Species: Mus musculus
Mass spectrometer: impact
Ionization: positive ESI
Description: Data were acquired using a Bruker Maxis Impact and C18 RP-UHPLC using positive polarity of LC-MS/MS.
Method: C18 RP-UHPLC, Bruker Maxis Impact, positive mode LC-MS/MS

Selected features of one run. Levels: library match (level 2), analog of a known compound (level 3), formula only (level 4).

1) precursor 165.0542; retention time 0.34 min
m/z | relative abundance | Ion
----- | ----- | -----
81.0342 | 42 | C5H5O+ loss of C4H4O2
91.0543 | 428 | C7H7+ loss of C2H2O3
95.0495 | 1000 | C6H7O+ loss of C3H2O2
103.0551 | 115 | C8H7+ loss of CH2O3
105.0453 | 204 | 
109.0646 | 45 | C7H9O+ loss of C2O2
119.0492 | 444 | C8H7O+ loss of CH2O2
120.0577 | 64 | 
123.0439 | 514 | C7H7O2+ loss of C2H2O
147.0439 | 45 | C9H7O2+ loss of H2O
Call: Ion formula C9H9O3+; adduct and structure open. (p = 1.00)

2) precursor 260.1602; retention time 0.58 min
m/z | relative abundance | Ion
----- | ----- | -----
69.0701 | 77 | C5H9+
83.0617 | 283 | 
84.0452 | 1000 | C4H6NO+
84.0810 | 540 | C5H10N+
86.0970 | 837 | C5H12N+
87.1000 | 91 | 
101.0719 | 115 | C4H9N2O+
102.0561 | 93 | 
110.0716 | 87 | C5H8N3+
115.0874 | 70 | C5H11N2O+
129.0657 | 276 | C5H9N2O2+
129.1019 | 297 | 
130.0865 | 398 | C6H12NO2+
132.1024 | 290 | C6H14NO2+
136.0771 | 96 | 
141.1031 | 53 | C7H13N2O+
143.1172 | 81 | C7H15N2O+
147.1133 | 238 | C6H15N2O2+
152.1070 | 77 | C9H14NO+
155.1202 | 77 | 
157.0945 | 58 | 
169.1305 | 50 | 
175.1195 | 210 | 
195.0739 | 57 | 
196.1440 | 197 | C10H18N3O+ loss of CH2O2 + H2O
197.1297 | 289 | 
198.1160 | 100 | 
242.1481 | 313 | 
Call: Ion C11H22N3O4+, likely [M+H]+ of C11H21N3O4; structure open. Likely class: Carboxylic acids and derivatives. (p = 0.97)

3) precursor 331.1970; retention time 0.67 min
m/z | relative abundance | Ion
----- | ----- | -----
70.0660 | 118 | C4H8N+
83.0608 | 141 | C4H7N2+
84.0451 | 481 | C4H6NO+
84.0819 | 183 | 
86.0970 | 795 | C5H12N+
90.0555 | 92 | C3H8NO2+
101.0697 | 133 | 
110.0721 | 156 | C5H8N3+
115.0504 | 111 | C4H7N2O2+
120.0818 | 114 | 
129.0662 | 221 | C5H9N2O2+
129.1017 | 264 | 
130.0869 | 179 | C6H12NO2+
141.0683 | 194 | 
147.1112 | 192 | 
152.1055 | 389 | C7H12N4+•
155.0800 | 159 | 
169.1335 | 203 | C9H17N2O+
183.1109 | 119 | 
196.1436 | 921 | C10H18N3O+
197.1279 | 1000 | C10H17N2O2+
198.1292 | 115 | 
200.1018 | 218 | 
201.0846 | 215 | 
203.1404 | 106 | 
214.1545 | 237 | C10H20N3O2+
215.1362 | 138 | 
313.1904 | 136 | 
Call: Ion C14H27N4O5+, likely [M+H]+ of C14H26N4O5; structure open. (p = 0.93).
Possible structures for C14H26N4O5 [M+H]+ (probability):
Gln-Leu-Ala, CC(C)CC(NC(=O)C(N)CCC(N)=O)C(=O)NC(C)C(=O)O 0.15
Gln-Ile-Ala, CCC(C)C(NC(=O)C(N)CCC(N)=O)C(=O)NC(C)C(=O)O 0.04
not listed 0.81

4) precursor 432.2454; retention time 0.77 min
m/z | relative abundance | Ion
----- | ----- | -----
70.0657 | 91 | C4H8N+
84.0456 | 186 | 
86.0975 | 285 | 
101.0712 | 130 | C4H9N2O+
120.0647 | 249 | C4H10NO3+
129.0648 | 286 | 
130.0495 | 121 | C5H8NO3+
141.0647 | 221 | 
152.1041 | 135 | 
155.0815 | 103 | C7H11N2O2+
157.1330 | 175 | C8H17N2O+
169.1318 | 349 | 
173.0930 | 282 | C7H13N2O3+
185.1653 | 127 | C10H21N2O+
187.1455 | 116 | 
191.1039 | 125 | 
196.1441 | 953 | C10H18N3O+
197.1285 | 1000 | C10H17N2O2+
198.1301 | 118 | 
214.1545 | 985 | C10H20N3O2+
215.1399 | 237 | C10H19N2O3+
224.1396 | 338 | C11H18N3O2+
225.1217 | 115 | 
242.1490 | 258 | C11H20N3O3+
295.1745 | 147 | C13H27O7+
296.1567 | 89 | C9H22N5O6+
313.1845 | 115 | 
414.2366 | 207 | 
Call: Ion C18H34N5O7+, likely [M+H]+ of C18H33N5O7; structure open. (p = 0.96).
Possible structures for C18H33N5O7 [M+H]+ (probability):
CC(C)CC(NC(=O)C(N)CCC(N)=O)C(=O)NC(C)C(=O)NC(C(=O)O)C(C)O (in silico) 0.13
CCC(C)C(NC(=O)C(N)CCC(N)=O)C(=O)NC(C)C(=O)NC(C(=O)O)C(C)O (in silico) 0.03
not listed 0.84

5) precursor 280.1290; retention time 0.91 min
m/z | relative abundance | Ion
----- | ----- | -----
86.0971 | 73 | C5H12N+
91.0539 | 64 | C7H7+
103.0547 | 57 | C8H7+
120.0803 | 1000 | 
121.0830 | 65 | 
146.1169 | 70 | 
172.0757 | 97 | C11H10NO+
175.0855 | 131 | 
177.1034 | 116 | 
182.0584 | 55 | 
200.0695 | 161 | 
Call: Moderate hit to asparaginyl-phenylalanine, NC(=O)CC(N)C(=O)NC(Cc1ccccc1)C(=O)O; C13H17N3O4 as [M+H]+. The formula is firmer than the structure.

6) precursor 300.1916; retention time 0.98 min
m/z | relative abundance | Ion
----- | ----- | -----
70.0671 | 167 | 
72.0825 | 53 | 
84.0820 | 58 | 
86.0974 | 271 | C5H12N+
110.0723 | 243 | 
120.0810 | 55 | 
129.1030 | 55 | 
130.0874 | 52 | 
156.0764 | 70 | C6H10N3O2+
175.1160 | 68 | 
183.1459 | 55 | 
185.1642 | 82 | C10H21N2O+
187.1078 | 1000 | C8H15N2O3+
188.1104 | 48 | 
203.1418 | 91 | 
225.0930 | 40 | 
Call: Ion C14H26N3O4+, likely [M+H]+ of C14H25N3O4; structure open. (p = 0.97).
Possible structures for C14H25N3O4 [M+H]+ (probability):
Ile-Pro-Ala, CCC(C)C(N)C(=O)N1CCCC1C(=O)NC(C)C(=O)O 0.06
Leu-Pro-Ala, CC(C)CC(N)C(=O)N1CCCC1C(=O)NC(C)C(=O)O 0.04
not listed 0.90

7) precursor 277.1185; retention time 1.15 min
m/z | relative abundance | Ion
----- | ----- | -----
70.0657 | 84 | C4H8N+
84.0457 | 109 | 
84.0812 | 188 | C5H10N+
86.0064 | 158 | 
86.0955 | 76 | C5H12N+
100.0240 | 88 | 
103.0551 | 104 | C8H7+
110.0717 | 137 | 
120.0807 | 1000 | 
121.0848 | 86 | 
129.1019 | 139 | 
130.0658 | 168 | C9H8N+
130.0966 | 83 | 
132.0113 | 383 | 
132.0808 | 257 | C9H10N+
134.0622 | 110 | 
136.0764 | 99 | C8H10NO+
144.0807 | 275 | C10H10N+
146.0599 | 324 | C9H8NO+
148.0758 | 623 | C9H10NO+
159.0901 | 562 | 
170.0623 | 145 | 
173.0281 | 122 | 
174.0791 | 288 | C10H10N2O+•
175.1128 | 91 | 
189.0234 | 96 | 
190.0310 | 667 | 
192.0475 | 112 | 
Call: Ion formula C14H17N2O4+; adduct and structure open. (p = 0.93)

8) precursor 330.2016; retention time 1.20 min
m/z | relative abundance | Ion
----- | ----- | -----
70.0668 | 493 | 
72.0829 | 80 | 
84.0450 | 106 | C4H6NO+
84.0811 | 164 | C5H10N+
86.0967 | 1000 | C5H12N+
102.0549 | 629 | C4H8NO2+
110.0721 | 264 | C5H8N3+
116.0696 | 91 | 
125.0717 | 79 | C6H9N2O+
129.1021 | 270 | 
130.0847 | 191 | 
132.1037 | 223 | 
142.0842 | 81 | 
143.1217 | 77 | 
147.1131 | 91 | C6H15N2O2+
155.0803 | 216 | 
173.0919 | 426 | C7H13N2O3+
175.1186 | 93 | 
187.1097 | 85 | 
193.1313 | 139 | 
194.0932 | 83 | 
197.1296 | 151 | 
199.1075 | 106 | C9H15N2O3+
199.1833 | 161 | 
201.0890 | 140 | 
217.1185 | 954 | C9H17N2O4+
234.1450 | 179 | C9H20N3O4+ loss of C6H8O
263.1429 | 76 | 
Call: Ion C15H28N3O5+, likely [M+H]+ of C15H27N3O5; structure open. (p = 0.94).
Possible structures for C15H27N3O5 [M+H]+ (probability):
Ile-Pro-Thr, CCC(C)C(N)C(=O)N1CCCC1C(=O)NC(C(=O)O)C(C)O 0.08
Leu-Thr-Pro, CC(C)CC(N)C(=O)NC(C(=O)N1CCCC1C(=O)O)C(C)O 0.04
not listed 0.88
